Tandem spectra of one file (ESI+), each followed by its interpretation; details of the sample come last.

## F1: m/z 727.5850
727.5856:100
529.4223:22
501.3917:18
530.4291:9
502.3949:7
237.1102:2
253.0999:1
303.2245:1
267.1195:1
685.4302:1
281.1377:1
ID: Ion C44H80NaO6+, likely [M+Na]+ of C44H80O6; structure open. Retention 530 s.
Fragment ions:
m/z 267.1195 C12H20NaO5+
m/z 281.1377 C15H21O5+
m/z 727.5856 C44H80NaO6+ precursor

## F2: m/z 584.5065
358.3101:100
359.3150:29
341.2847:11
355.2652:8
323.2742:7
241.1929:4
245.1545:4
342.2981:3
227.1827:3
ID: Not annotated. Retention 454 s.

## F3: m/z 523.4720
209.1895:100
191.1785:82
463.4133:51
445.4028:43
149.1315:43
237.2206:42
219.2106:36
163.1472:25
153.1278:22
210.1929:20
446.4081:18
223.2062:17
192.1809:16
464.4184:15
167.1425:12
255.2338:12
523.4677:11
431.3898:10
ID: The ion is C33H63O4+. Retention 478 s.
Fragment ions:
m/z 149.1315 C11H17+
m/z 153.1278 C10H17O+
m/z 163.1472 C12H19+
m/z 167.1425 C11H19O+
m/z 191.1785 C14H23+
m/z 209.1895 C14H25O+
m/z 219.2106 C16H27+
m/z 237.2206 C16H29O+
m/z 445.4028 C30H53O2+ loss of C3H10O2
m/z 463.4133 C30H55O3+ loss of C3H8O
m/z 523.4677 C33H63O4+ precursor

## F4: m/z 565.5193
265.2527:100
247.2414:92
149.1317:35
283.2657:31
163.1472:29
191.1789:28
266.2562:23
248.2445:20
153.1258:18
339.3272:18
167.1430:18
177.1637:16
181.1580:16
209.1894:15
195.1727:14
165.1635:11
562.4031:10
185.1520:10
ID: The ion is C36H69O4+. Retention 533 s.
Fragment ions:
m/z 149.1317 C11H17+
m/z 163.1472 C12H19+
m/z 165.1635 C12H21+
m/z 167.1430 C11H19O+
m/z 177.1637 C13H21+
m/z 181.1580 C12H21O+
m/z 191.1789 C14H23+
m/z 209.1894 C14H25O+
m/z 247.2414 C18H31+
m/z 265.2527 C18H33O+

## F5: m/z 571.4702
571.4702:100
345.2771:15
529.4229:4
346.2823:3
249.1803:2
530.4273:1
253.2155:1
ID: Ion C35H64NaO4+, likely [M+Na]+ of C35H64O4; structure open. This ion alone may not settle the call. Retention 486 s.
Fragment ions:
m/z 345.2771 C23H37O2+
m/z 529.4229 C32H58NaO4+ loss of C3H6
m/z 571.4702 C35H64NaO4+ precursor

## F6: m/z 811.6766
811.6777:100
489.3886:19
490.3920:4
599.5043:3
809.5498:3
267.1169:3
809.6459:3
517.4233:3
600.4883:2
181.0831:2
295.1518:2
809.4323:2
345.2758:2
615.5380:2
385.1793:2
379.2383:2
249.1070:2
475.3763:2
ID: Unassigned. Retention 528 s.

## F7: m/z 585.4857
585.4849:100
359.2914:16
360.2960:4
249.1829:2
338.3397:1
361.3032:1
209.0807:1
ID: Ion C36H66NaO4+, likely [M+Na]+ of C36H66O4; structure open. Class: Fatty Acyls. This ion alone may not settle the call. Retention 506 s.
Fragment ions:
m/z 249.1829 C14H26NaO2+
m/z 359.2914 C22H40NaO2+
m/z 585.4849 C36H66NaO4+ precursor

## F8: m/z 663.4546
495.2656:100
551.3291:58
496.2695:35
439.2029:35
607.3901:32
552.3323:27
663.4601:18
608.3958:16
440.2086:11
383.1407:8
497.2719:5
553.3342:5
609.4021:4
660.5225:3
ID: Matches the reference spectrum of Tris(2,4-di-tert-butylphenyl)phosphate. Formula C42H63O4P, ion [M+H]+, structure CC(C)(C)c1ccc(OP(=O)(Oc2ccc(C(C)(C)C)cc2C(C)(C)C)Oc2ccc(C(C)(C)C)cc2C(C)(C)C)c(C(C)(C)C)c1. Retention 466 s.
Fragment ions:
m/z 383.1407 C22H24O4P+
m/z 439.2029 C26H32O4P+
m/z 495.2656 C30H40O4P+
m/z 551.3291 C34H48O4P+
m/z 607.3901 C38H56O4P+ loss of C4H8

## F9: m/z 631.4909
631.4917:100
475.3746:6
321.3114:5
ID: The ion is C37H68NaO6+. This ion alone may not settle the call. Retention 507 s.
Fragment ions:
m/z 321.3114 C20H42NaO+
m/z 475.3746 C28H52NaO4+
m/z 631.4917 C37H68NaO6+ precursor

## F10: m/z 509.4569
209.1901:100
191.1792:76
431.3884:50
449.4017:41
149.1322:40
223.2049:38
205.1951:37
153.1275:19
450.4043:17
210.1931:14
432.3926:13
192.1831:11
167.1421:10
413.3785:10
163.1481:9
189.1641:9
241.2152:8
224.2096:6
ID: The ion is C32H61O4+. Retention 463 s.
Fragment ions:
m/z 149.1322 C11H17+
m/z 153.1275 C10H17O+
m/z 163.1481 C12H19+
m/z 167.1421 C11H19O+
m/z 189.1641 C14H21+
m/z 191.1792 C14H23+
m/z 205.1951 C15H25+
m/z 209.1901 C14H25O+
m/z 223.2049 C15H27O+
m/z 241.2152 C15H29O2+
m/z 431.3884 C29H51O2+ loss of C3H10O2

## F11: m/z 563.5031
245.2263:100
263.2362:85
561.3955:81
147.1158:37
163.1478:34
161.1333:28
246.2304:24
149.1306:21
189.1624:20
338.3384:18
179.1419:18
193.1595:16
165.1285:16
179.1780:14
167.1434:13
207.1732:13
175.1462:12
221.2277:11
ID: The ion is C36H67O4+. Retention 504 s.
Fragment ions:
m/z 147.1158 C11H15+
m/z 163.1478 C12H19+
m/z 167.1434 C11H19O+
m/z 179.1419 C12H19O+
m/z 189.1624 C14H21+
m/z 207.1732 C14H23O+
m/z 245.2263 C18H29+
m/z 263.2362 C18H31O+

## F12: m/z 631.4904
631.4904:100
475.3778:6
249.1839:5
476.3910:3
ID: The ion is C37H68NaO6+. This ion alone may not settle the call. Retention 504 s.
Fragment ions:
m/z 249.1839 C16H25O2+
m/z 475.3778 C30H51O4+
m/z 631.4904 C37H68NaO6+ precursor

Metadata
Acquired on: maXis
Study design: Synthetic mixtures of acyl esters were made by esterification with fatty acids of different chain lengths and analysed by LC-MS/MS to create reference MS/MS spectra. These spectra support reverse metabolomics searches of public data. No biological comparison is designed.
Material: synthetic acyl ester mixture with fatty acid C14:1
Method: LC-MS/MS, maXis Q-ToF, positive mode
Run type: standard
Study: Synthetic mixtures of acyl esters
